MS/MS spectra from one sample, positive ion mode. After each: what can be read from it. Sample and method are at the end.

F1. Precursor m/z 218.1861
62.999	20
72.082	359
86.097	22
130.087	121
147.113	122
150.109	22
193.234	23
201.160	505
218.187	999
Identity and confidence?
Likely formula C10H23N3O2 ([M+H]+, ion C10H24N3O2+). Observed at 1.2 min.
Chance of each structure for C10H23N3O2 [M+H]+: 3-hydroxypropionyl spermidine, NCCCNCCCCNC(=O)CCO 0.07; N-[4-(3-aminopropylamino)butyl]-2-hydroxypropanamide, CC(O)C(=O)NCCCCNCCCN (in silico) 0.03; not listed 0.90
Peaks: 218.187 = C10H24N3O2+ precursor; 201.160 = C10H21N2O2+ (loss of NH3); 147.113 = C6H15N2O2+ (loss of C4H9N); 130.087 = C6H12NO2+ (loss of C4H12N2); 86.097 = C5H12N+ (loss of C5H12N2O2); 72.082 = C4H10N+ (loss of C6H14N2O2)

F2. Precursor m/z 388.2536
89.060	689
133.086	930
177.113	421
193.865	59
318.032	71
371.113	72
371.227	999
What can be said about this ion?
Octaethylene glycol, OCCOCCOCCOCCOCCOCCOCCOCCO; C16H34O9, [M+NH4]+. No standard was run. Likely class: Organooxygen compounds. Observed at 1.3 min.
Chance of each structure for C16H34O9 [M+NH4]+: Octaethylene glycol, OCCOCCOCCOCCOCCOCCOCCOCCO 0.91; not listed 0.09
Peaks: 371.227 = C16H35O9+ (loss of NH3); 177.113 = C8H17O4+ (piece *CCOCCOCCOCCO); 133.086 = C6H13O3+ (piece *CCOCCOCCO); 89.060 = C4H9O2+ (piece *CCOCCO)

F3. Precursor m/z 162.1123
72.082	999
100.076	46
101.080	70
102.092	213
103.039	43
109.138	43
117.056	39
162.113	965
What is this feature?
Composition C7H16NO3+; not identified further. Observed at 1.2 min.
Peaks: 162.113 = C7H16NO3+ precursor; 103.039 = C4H7O3+ (loss of C3H9N); 102.092 = C5H12NO+ (loss of C2H4O2); 100.076 = C5H10NO+ (loss of C2H6O2); 72.082 = C4H10N+ (loss of C3H6O3)

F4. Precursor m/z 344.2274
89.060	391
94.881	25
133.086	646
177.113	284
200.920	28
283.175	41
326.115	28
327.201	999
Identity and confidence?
heptaethylene glycol, OCCOCCOCCOCCOCCOCCOCCO; C14H30O8, [M+NH4]+. No standard was run. Likely class: Organooxygen compounds. Observed at 1.3 min.
Chance of each structure for C14H30O8 [M+NH4]+: heptaethylene glycol, OCCOCCOCCOCCOCCOCCOCCO 0.93; not listed 0.07
Peaks: 327.201 = C14H31O8+ (loss of NH3); 283.175 = C12H27O7+ (piece *OCCOCCOCCOCCOCCOCCO); 177.113 = C8H17O4+ (piece *CCOCCOCCOCCO); 133.086 = C6H13O3+ (piece *CCOCCOCCO); 89.060 = C4H9O2+ (piece *CCOCCO)

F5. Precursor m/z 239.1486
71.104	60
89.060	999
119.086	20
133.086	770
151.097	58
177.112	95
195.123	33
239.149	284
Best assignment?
Composition C10H23O6+; not identified further. Likely class: Organooxygen compounds. Observed at 1.3 min.
Peaks: 239.149 = C10H23O6+ precursor; 177.112 = C8H17O4+ (loss of C2H6O2); 151.097 = C6H15O4+ (loss of C4H8O2); 133.086 = C6H13O3+ (loss of C4H10O3); 89.060 = C4H9O2+ (loss of C6H14O4)

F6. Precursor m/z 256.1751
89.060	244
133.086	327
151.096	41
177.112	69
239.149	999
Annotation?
pentaethylene glycol, OCCOCCOCCOCCOCCO; C10H22O6, [M+NH4]+. No standard was run. Likely class: Organooxygen compounds. Observed at 1.3 min.
Chance of each structure for C10H22O6 [M+NH4]+: pentaethylene glycol, OCCOCCOCCOCCOCCO 0.90; not listed 0.10
Peaks: 239.149 = C10H23O6+ (loss of NH3); 177.112 = C8H17O4+ (piece *CCOCCOCCOCCO); 151.096 = C6H15O4+ (piece *OCCOCCOCCO); 133.086 = C6H13O3+ (piece *CCOCCOCCO); 89.060 = C4H9O2+ (piece *CCOCCO)

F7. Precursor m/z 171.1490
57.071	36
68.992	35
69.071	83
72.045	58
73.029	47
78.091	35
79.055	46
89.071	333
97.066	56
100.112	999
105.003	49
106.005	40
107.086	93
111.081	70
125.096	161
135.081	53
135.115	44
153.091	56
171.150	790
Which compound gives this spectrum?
Likely formula C9H18N2O ([M+H]+, ion C9H19N2O+). Observed at 1.4 min.
Peaks: 171.150 = C9H19N2O+ precursor; 125.096 = C8H13O+ (loss of CH6N2); 111.081 = C7H11O+ (loss of C2H8N2); 107.086 = C8H11+ (loss of CH8N2O); 100.112 = C6H14N+ (loss of C3H5NO); 97.066 = C6H9O+ (loss of C3H10N2); 89.071 = C3H9N2O+ (loss of C6H10); 79.055 = C6H7+ (loss of C3H12N2O); 72.045 = C3H6NO+ (loss of C6H13N); 69.071 = C5H9+ (loss of C4H10N2O)

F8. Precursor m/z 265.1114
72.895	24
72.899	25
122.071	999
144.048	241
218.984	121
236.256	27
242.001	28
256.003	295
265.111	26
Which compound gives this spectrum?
Composition C12H17N4OS+; not identified further. Likely class: Diazines. Observed at 1.2 min.
Peaks: 265.111 = C12H17N4OS+ precursor; 144.048 = C6H10NOS+ (loss of C6H7N3); 122.071 = C6H8N3+ (loss of C6H9NOS)

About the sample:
Species: Mus musculus
MS platform: Q Exactive
This injection: genotype: wild type; extract: chloroform lipid extract, 3x diluted; material: whole brain
Title: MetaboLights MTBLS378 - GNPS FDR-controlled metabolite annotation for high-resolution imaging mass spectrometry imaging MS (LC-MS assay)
